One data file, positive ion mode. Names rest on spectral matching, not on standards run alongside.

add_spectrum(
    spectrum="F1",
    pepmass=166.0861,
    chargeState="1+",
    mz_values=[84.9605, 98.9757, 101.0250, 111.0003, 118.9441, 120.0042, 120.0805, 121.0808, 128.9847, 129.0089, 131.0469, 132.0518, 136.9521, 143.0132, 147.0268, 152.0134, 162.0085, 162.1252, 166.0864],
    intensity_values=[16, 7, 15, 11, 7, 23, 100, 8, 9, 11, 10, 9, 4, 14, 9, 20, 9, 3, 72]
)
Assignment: Likely formula C9H11NO2 ([M+H]+, ion C9H12NO2+). Estimated probability 0.92. Eluted at 48 s.
Fragment ions: 166.0864 = precursor; 120.0805 = C8H10N+ (loss of CH2O2)
Structure candidates for C9H11NO2 [M+H]+, most likely first: Phenylalanine, NC(Cc1ccccc1)C(=O)O, p=39%; none of these, p=61%

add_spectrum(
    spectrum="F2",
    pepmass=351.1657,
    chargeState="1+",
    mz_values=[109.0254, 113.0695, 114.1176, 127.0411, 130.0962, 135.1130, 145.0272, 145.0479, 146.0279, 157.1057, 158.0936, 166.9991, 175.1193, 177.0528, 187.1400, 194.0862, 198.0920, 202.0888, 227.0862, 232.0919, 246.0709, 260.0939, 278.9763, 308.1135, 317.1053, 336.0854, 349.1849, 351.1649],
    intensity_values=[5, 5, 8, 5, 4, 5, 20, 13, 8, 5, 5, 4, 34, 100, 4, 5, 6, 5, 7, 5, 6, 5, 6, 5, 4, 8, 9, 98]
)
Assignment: Likely formula C16H22N4O5 ([M+H]+, ion C16H23N4O5+). Estimated probability 0.91. Eluted at 83 s.
Fragment ions: 351.1649 = precursor; 232.0919 = C8H14N3O5+ (loss of C8H9N); 198.0920 = C13H12NO+ (loss of C3H11N3O4); 175.1193 = C6H15N4O2+ (loss of C10H8O3); 145.0272 = C9H5O2+; 135.1130 = C5H15N2O2+; 130.0962 = C5H12N3O+; 113.0695 = C5H9N2O+
Structure candidates for C16H22N4O5 [M+H]+, most likely first: COc1cc(C=CC(=O)NC(CCCNC(=N)N)C(=O)O)ccc1O (in silico), p=16%; COc1ccc(C=CC(=O)NC(CCCN=C(N)N)C(=O)O)cc1O, p=4%; COc1cc(C=CC(=O)OC(=O)C(N)CCCN=C(N)N)ccc1O, p=3%; none of these, p=77%

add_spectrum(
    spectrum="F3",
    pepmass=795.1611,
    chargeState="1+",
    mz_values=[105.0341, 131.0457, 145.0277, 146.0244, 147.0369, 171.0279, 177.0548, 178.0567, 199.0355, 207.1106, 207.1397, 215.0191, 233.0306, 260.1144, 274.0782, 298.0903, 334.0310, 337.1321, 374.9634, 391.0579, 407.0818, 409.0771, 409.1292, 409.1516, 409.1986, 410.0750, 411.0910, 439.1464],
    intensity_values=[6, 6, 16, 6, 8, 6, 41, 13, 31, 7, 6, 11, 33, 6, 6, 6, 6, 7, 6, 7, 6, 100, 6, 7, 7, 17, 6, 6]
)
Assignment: Composition C32H36NaO22+; not identified further. Estimated probability 0.97. Eluted at 86 s.
Fragment ions: 439.1464 = C17H27O13+; 409.0771 = C18H17O11+; 215.0191 = C8H7O7+; 199.0355 = C10H8NaO3+; 177.0548 = C10H9O3+; 171.0279 = C7H7O5+; 145.0277 = C9H5O2+; 131.0457 = C7H8NaO+; 105.0341 = C7H5O+

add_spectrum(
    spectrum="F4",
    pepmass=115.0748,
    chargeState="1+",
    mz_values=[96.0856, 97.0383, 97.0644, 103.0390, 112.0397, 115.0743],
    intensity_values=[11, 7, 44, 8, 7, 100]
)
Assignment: Likely formula C6H10O2 ([M+H]+, ion C6H11O2+). Estimated probability 0.92. Eluted at 88 s.
Fragment ions: 115.0743 = precursor; 97.0644 = C6H9O+ (loss of H2O)
Structure candidates for C6H10O2 [M+H]+, most likely first: Gamma-Caprolactone, CCC1CCC(=O)O1, p=30%; none of these, p=70%

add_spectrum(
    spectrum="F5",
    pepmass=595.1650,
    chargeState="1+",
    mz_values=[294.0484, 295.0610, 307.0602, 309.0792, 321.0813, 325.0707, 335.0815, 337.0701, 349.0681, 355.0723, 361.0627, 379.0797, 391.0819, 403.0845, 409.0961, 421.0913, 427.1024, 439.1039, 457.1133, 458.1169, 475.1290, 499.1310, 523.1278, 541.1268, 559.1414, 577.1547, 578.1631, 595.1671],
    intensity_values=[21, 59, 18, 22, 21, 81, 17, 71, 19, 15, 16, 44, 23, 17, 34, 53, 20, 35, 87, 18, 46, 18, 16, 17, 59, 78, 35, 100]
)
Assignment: C27H30O15, [M+H]+: Vicenin 2 or an isomer (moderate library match). O=c1cc(-c2ccc(O)cc2)oc2c(C3OC(CO)C(O)C(O)C3O)c(O)c(C3OC(CO)C(O)C(O)C3O)c(O)c12. Eluted at 106 s.
Fragment ions: 595.1671 = precursor; 577.1547 = C27H29O14+ (loss of H2O); 559.1414 = C27H27O13+ (loss of 2 H2O); 457.1133 = C23H21O10+ (loss of C4H10O5); 439.1039 = C16H23O14+ (loss of C11H8O); 427.1024 = C22H19O9+ (loss of C5H12O6); 409.0961 = C15H21O13+ (loss of C12H10O2); 403.0845 = C16H19O12+ (loss of C11H12O3); 337.0701 = C19H13O6+; 325.0707 = C18H13O6+; 321.0813 = C12H17O10+; 309.0792 = C11H17O10+; 307.0602 = C18H11O5+; 295.0610 = C17H11O5+

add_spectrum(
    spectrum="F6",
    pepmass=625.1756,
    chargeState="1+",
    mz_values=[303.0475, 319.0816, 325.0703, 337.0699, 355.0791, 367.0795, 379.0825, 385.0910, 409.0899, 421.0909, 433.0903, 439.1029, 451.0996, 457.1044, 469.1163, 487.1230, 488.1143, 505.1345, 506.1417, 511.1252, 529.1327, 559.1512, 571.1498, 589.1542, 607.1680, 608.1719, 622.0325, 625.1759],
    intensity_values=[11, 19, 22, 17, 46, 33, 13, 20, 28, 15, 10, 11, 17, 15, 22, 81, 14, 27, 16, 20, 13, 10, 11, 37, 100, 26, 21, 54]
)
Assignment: Composition C28H33O16+; not identified further. Estimated probability 1.00. Eluted at 112 s.
Fragment ions: 625.1759 = precursor; 607.1680 = C28H31O15+ (loss of H2O); 589.1542 = C28H29O14+ (loss of 2 H2O); 529.1327 = C26H25O12+ (loss of C2H8O4); 505.1345 = C24H25O12+ (loss of C4H8O4); 487.1230 = C24H23O11+ (loss of C4H10O5); 469.1163 = C17H25O15+ (loss of C11H8O); 385.0910 = C20H17O8+; 367.0795 = C20H15O7+; 355.0791 = C19H15O7+; 337.0699 = C19H13O6+; 325.0703 = C18H13O6+; 319.0816 = C16H15O7+; 303.0475 = C15H11O7+

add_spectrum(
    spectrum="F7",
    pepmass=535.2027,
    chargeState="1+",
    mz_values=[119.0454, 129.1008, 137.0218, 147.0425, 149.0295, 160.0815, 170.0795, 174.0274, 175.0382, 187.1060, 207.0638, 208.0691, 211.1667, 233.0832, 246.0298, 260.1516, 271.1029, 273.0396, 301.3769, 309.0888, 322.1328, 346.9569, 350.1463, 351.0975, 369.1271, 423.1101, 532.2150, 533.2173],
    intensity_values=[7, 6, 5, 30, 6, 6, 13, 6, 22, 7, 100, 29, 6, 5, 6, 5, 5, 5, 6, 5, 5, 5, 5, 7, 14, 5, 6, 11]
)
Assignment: Composition C23H35O14+; not identified further. Estimated probability 0.97. Eluted at 115 s.
Fragment ions: 423.1101 = C16H23O13+ (loss of C7H12O); 273.0396 = C14H9O6+; 271.1029 = C9H19O9+; 207.0638 = C11H11O4+; 175.0382 = C10H7O3+; 147.0425 = C9H7O2+; 137.0218 = C7H5O3+

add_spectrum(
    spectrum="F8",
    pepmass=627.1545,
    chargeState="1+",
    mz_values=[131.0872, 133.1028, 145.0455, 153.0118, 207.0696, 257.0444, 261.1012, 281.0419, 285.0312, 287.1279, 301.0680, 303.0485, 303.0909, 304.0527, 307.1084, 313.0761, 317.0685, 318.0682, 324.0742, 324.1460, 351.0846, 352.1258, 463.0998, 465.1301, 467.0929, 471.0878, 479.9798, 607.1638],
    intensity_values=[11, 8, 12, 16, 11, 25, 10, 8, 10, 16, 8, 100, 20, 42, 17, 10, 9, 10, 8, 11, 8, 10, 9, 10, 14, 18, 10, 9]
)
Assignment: Composition C27H31O17+; not identified further. Likely class: Flavonoids. Estimated probability 0.98. Eluted at 121 s.
Fragment ions: 467.0929 = C24H19O10+ (loss of C3H12O7); 463.0998 = C25H19O9+ (loss of C2H12O8); 351.0846 = C20H15O6+; 317.0685 = C9H17O12+; 313.0761 = C10H17O11+; 307.1084 = C23H15O+; 303.0909 = C9H19O11+; 303.0485 = C15H11O7+; 301.0680 = C16H13O6+; 287.1279 = C17H19O4+; 281.0419 = C16H9O5+; 257.0444 = C14H9O5+

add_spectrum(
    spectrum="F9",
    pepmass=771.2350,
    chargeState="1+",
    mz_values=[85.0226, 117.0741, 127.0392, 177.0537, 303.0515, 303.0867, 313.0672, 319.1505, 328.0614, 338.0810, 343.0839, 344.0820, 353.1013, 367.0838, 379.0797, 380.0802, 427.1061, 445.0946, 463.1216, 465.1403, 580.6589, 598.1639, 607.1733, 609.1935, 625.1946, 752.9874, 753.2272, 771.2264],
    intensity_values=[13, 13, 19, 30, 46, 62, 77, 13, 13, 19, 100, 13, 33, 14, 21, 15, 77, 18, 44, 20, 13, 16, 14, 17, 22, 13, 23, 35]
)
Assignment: Likely formula C34H42O20 ([M+H]+, ion C34H43O20+). Estimated probability 0.98. Eluted at 130 s.
Fragment ions: 771.2264 = precursor; 753.2272 = C34H41O19+ (loss of H2O); 609.1935 = C32H33O12+ (loss of C2H10O8); 607.1733 = C21H35O20+ (loss of C13H8); 463.1216 = C22H23O11+; 445.0946 = C18H21O13+; 427.1061 = C15H23O14+; 379.0797 = C21H15O7+; 367.0838 = C13H19O12+; 353.1013 = C20H17O6+; 343.0839 = C11H19O12+; 319.1505 = C18H23O5+; 313.0672 = C17H13O6+; 303.0867 = C16H15O6+; 303.0515 = C15H11O7+; 177.0537 = C10H9O3+; 127.0392 = C6H7O3+

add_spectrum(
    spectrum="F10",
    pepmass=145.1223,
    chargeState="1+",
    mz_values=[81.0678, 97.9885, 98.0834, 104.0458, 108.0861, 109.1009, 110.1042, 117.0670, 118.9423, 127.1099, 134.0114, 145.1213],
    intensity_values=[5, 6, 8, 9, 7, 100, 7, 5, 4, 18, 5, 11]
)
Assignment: Likely formula C8H16O2 ([M+H]+, ion C8H17O2+). Estimated probability 0.91. Eluted at 132 s.
Fragment ions: 145.1213 = precursor; 109.1009 = C8H13+ (loss of 2 H2O)
Structure candidates for C8H16O2 [M+H]+, most likely first: 2,2,3-trimethyloxan-4-ol, CC1C(O)CCOC1(C)C, p=13%; 3-methylideneheptane-2,6-diol, C=C(CCC(C)O)C(C)O, p=8%; none of these, p=79%

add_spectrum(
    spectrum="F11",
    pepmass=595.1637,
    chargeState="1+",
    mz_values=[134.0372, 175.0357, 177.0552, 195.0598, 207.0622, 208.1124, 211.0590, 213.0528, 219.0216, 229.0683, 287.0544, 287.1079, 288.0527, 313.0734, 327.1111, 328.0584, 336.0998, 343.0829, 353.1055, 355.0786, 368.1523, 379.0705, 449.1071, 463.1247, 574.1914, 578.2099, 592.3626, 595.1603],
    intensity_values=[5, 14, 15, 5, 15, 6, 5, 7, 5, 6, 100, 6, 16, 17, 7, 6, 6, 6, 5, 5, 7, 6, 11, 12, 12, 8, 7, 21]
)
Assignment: Composition C27H31O15+; not identified further. Likely class: Flavonoids. Estimated probability 0.99. Eluted at 139 s.
Fragment ions: 595.1603 = precursor; 463.1247 = C22H23O11+ (loss of C5H8O4); 449.1071 = C21H21O11+ (loss of C6H10O4); 379.0705 = C10H19O15+; 355.0786 = C19H15O7+; 353.1055 = C13H21O11+; 343.0829 = C18H15O7+; 313.0734 = C10H17O11+; 287.1079 = C20H15O2+; 287.0544 = C15H11O6+; 229.0683 = C10H13O6+; 213.0528 = C13H9O3+; 211.0590 = C10H11O5+; 177.0552 = C10H9O3+

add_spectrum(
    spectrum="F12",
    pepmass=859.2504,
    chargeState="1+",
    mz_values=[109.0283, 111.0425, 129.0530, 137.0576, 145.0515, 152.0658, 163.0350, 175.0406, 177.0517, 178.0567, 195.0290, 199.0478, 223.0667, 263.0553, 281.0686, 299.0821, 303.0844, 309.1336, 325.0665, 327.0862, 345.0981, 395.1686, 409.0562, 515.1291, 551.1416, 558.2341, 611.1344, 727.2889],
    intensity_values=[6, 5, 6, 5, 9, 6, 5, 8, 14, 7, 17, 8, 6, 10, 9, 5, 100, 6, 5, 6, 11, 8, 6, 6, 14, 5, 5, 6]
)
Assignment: Composition C37H47O23+; not identified further. Estimated probability 0.91. Eluted at 147 s.
Fragment ions: 409.0562 = C21H13O9+; 395.1686 = C20H27O8+; 345.0981 = C18H17O7+; 327.0862 = C18H15O6+; 309.1336 = C16H21O6+; 303.0844 = C16H15O6+; 263.0553 = C13H11O6+; 195.0290 = C9H7O5+; 129.0530 = C6H9O3+; 111.0425 = C6H7O2+; 109.0283 = C6H5O2+

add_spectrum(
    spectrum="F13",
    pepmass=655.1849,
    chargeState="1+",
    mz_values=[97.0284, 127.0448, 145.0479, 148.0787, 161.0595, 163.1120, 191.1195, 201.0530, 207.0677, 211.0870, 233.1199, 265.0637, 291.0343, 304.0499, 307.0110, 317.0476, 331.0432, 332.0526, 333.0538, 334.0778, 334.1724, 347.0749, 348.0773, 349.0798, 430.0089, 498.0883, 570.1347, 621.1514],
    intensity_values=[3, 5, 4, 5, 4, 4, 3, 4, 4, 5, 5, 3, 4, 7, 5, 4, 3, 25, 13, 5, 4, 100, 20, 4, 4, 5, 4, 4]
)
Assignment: Composition C29H35O17+; not identified further. Estimated probability 0.92. Eluted at 163 s.
Fragment ions: 347.0749 = C17H15O8+; 307.0110 = C6H11O14+; 291.0343 = C10H11O10+; 201.0530 = C12H9O3+; 161.0595 = C10H9O2+

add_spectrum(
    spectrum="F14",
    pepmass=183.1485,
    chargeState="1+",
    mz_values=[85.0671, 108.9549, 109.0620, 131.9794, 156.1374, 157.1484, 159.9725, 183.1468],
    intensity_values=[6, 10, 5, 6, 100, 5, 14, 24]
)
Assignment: Likely formula C10H18N2O ([M+H]+, ion C10H19N2O+). Estimated probability 0.94. Eluted at 165 s.
Fragment ions: 183.1468 = precursor; 156.1374 = C9H18NO+ (loss of HCN)
Structure candidates for C10H18N2O [M+H]+, most likely first: 2-methyl-2-(oxolan-2-ylmethylamino)butanenitrile, CCC(C)(C#N)NCC1CCCO1, p=4%; 2-(oxolan-2-ylmethylamino)pentanenitrile, CCCC(C#N)NCC1CCCO1, p=3%; CN(CC1CCCO1)C(C)(C)C#N, p=3%; none of these, p=90%

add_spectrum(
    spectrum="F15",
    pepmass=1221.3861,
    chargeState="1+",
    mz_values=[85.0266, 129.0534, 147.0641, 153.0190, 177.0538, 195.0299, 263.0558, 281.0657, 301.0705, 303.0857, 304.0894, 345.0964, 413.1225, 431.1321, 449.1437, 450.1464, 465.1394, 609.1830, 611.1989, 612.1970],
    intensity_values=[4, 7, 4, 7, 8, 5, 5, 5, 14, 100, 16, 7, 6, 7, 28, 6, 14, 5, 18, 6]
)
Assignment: Composition C56H69O30+; not identified further. Estimated probability 1.00. Eluted at 165 s.
Fragment ions: 465.1394 = C22H25O11+; 449.1437 = C22H25O10+; 431.1321 = C22H23O9+; 413.1225 = C22H21O8+; 345.0964 = C18H17O7+; 303.0857 = C16H15O6+; 301.0705 = C16H13O6+; 281.0657 = C13H13O7+; 263.0558 = C13H11O6+; 195.0299 = C9H7O5+; 177.0538 = C10H9O3+; 153.0190 = C7H5O4+; 129.0534 = C6H9O3+
Structure candidates for C28H34O15 [2M+H]+, most likely first: Hesperidin, COc1ccc(C2CC(=O)c3c(O)cc(OC4OC(COC5OC(C)C(O)C(O)C5O)C(O)C(O)C4O)cc3O2)cc1O, p=30%; Neohesperidin, COc1ccc(C2CC(=O)c3c(O)cc(OC4OC(CO)C(O)C(O)C4OC4OC(C)C(O)C(O)C4O)cc3O2)cc1O, p=15%; Clematin, COc1cc(C2CC(=O)c3c(O)cc(OC4OC(COC5OC(C)C(O)C(O)C5O)C(O)C(O)C4O)cc3O2)ccc1O, p=4%; none of these, p=51%

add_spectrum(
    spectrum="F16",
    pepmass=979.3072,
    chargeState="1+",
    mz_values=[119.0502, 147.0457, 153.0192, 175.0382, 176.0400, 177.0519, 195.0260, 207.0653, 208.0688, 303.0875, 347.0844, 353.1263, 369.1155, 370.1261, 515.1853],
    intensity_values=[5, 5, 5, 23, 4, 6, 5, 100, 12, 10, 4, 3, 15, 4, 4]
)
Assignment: Likely formula C45H54O24 ([M+H]+, ion C45H55O24+). Estimated probability 0.95. Eluted at 180 s.
Fragment ions: 369.1155 = C17H21O9+; 303.0875 = C16H15O6+; 207.0653 = C11H11O4+; 175.0382 = C10H7O3+; 119.0502 = C8H7O+

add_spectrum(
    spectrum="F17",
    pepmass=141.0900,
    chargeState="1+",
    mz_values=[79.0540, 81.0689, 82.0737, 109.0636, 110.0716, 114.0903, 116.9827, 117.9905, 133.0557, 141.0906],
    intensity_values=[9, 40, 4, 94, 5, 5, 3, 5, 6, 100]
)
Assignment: Composition C8H13O2+; not identified further. Estimated probability 0.94. Eluted at 271 s.
Fragment ions: 141.0906 = precursor; 109.0636 = C7H9O+ (loss of CH4O); 81.0689 = C6H9+ (loss of C2H4O2); 79.0540 = C6H7+ (loss of C2H6O2)
Structure candidates for C8H12O2 [M+H]+, most likely first: 2-methoxy-3-methylcyclohex-2-en-1-one, COC1=C(C)CCCC1=O, p=9%; 2-methoxy-5-methylcyclohexa-1,5-dien-1-ol, COC1=C(O)C=C(C)CC1, p=7%; 3-methoxy-5,5-dimethylcyclopent-2-en-1-one, COC1=CC(=O)C(C)(C)C1, p=3%; none of these, p=81%

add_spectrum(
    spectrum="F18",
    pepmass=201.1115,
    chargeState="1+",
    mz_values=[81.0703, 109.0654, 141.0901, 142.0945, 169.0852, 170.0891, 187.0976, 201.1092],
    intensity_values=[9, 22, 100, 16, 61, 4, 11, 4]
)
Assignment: Likely formula C10H16O4 ([M+H]+, ion C10H17O4+). Estimated probability 0.98. Eluted at 272 s.
Fragment ions: 201.1092 = precursor; 169.0852 = C9H13O3+ (loss of CH4O); 141.0901 = C8H13O2+ (loss of C2H4O2); 109.0654 = C7H9O+ (loss of C3H8O3); 81.0703 = C6H9+ (loss of C4H8O4)
Structure candidates for C10H16O4 [M+H]+, most likely first: dimethyl cyclohexanedicarboxylate, COC(=O)C1CCC(C(=O)OC)CC1, p=21%; dimethyl cyclohexane-1,1-dicarboxylate, COC(=O)C1(C(=O)OC)CCCCC1, p=8%; dimethyl (1R,2R)-cyclohexane-1,2-dicarboxylate, COC(=O)C1CCCCC1C(=O)OC, p=4%; dimethyl 3-methylcyclopentane-1,1-dicarboxylate, COC(=O)C1(C(=O)OC)CCC(C)C1, p=4%; none of these, p=63%

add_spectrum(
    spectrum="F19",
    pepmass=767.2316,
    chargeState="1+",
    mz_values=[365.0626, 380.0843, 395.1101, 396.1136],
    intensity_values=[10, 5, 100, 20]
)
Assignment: Composition C40H40NaO14+; not identified further. Estimated probability 1.00. Eluted at 287 s.

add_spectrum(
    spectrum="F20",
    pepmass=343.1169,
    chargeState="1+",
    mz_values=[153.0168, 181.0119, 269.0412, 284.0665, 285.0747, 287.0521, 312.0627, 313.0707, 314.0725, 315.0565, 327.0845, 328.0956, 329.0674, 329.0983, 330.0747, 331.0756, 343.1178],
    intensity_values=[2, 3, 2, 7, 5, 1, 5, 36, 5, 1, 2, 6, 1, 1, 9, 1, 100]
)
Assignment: Level 3: C19H18O6 | [M+H]+ | 6-Demethoxytangeretin or isomer | COc1ccc(-c2cc(=O)c3c(OC)cc(OC)c(OC)c3o2)cc1. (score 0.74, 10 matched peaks). Eluted at 292 s.
Fragment ions: 343.1178 = precursor; 327.0845 = C18H15O6+ (loss of CH4); 313.0707 = C17H13O6+ (loss of C2H6); 285.0747 = C16H13O5+ (loss of C3H6O); 181.0119 = C8H5O5+ (loss of C11H14O); 153.0168 = C7H5O4+ (loss of C12H14O2)

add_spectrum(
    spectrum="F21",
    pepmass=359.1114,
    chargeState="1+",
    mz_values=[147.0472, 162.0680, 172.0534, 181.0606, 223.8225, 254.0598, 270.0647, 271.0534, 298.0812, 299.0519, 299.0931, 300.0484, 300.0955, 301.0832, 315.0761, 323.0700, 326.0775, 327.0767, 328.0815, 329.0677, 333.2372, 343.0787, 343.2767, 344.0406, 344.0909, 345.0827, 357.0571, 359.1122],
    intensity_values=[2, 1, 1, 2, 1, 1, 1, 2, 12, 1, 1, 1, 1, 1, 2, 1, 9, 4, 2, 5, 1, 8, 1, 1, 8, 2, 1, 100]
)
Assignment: Likely formula C19H18O7 ([M+H]+, ion C19H19O7+). Likely class: Flavonoids. Estimated probability 0.90. Eluted at 333 s.
Fragment ions: 359.1122 = precursor; 343.0787 = C18H15O7+ (loss of CH4); 299.0519 = C16H11O6+ (loss of C3H8O)
Structure candidates for C19H18O7 [M+H]+, most likely first: COc1cc(OC)c2c(=O)c(O)c(-c3ccc(OC)c(OC)c3)oc2c1, p=13%; 4'-Hydroxy-3,7,3',5'-tetramethoxyflavone, COc1ccc2c(=O)c(OC)c(-c3cc(OC)c(O)c(OC)c3)oc2c1, p=4%; none of these, p=83%

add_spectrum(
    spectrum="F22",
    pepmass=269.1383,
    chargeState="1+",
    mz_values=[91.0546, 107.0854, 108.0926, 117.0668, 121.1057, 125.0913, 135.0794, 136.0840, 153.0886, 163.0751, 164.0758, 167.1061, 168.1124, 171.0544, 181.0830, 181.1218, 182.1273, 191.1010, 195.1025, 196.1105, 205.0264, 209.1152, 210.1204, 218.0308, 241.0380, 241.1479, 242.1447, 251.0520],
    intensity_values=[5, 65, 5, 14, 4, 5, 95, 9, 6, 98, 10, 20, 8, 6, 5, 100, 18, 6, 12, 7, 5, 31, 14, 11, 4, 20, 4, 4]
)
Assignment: Composition C14H21O5+; not identified further. Estimated probability 1.00. Eluted at 340 s.
Fragment ions: 209.1152 = C12H17O3+ (loss of C2H4O2); 195.1025 = C11H15O3+ (loss of C3H6O2); 181.1218 = C11H17O2+ (loss of C3H4O3); 167.1061 = C10H15O2+ (loss of C4H6O3); 163.0751 = C10H11O2+ (loss of C4H10O3); 135.0794 = C9H11O+ (loss of C5H10O4); 107.0854 = C8H11+ (loss of C6H10O5); 91.0546 = C7H7+ (loss of C7H14O5)

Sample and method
Organism: Citrus sinensis
Acquired on: maXis 4G
Study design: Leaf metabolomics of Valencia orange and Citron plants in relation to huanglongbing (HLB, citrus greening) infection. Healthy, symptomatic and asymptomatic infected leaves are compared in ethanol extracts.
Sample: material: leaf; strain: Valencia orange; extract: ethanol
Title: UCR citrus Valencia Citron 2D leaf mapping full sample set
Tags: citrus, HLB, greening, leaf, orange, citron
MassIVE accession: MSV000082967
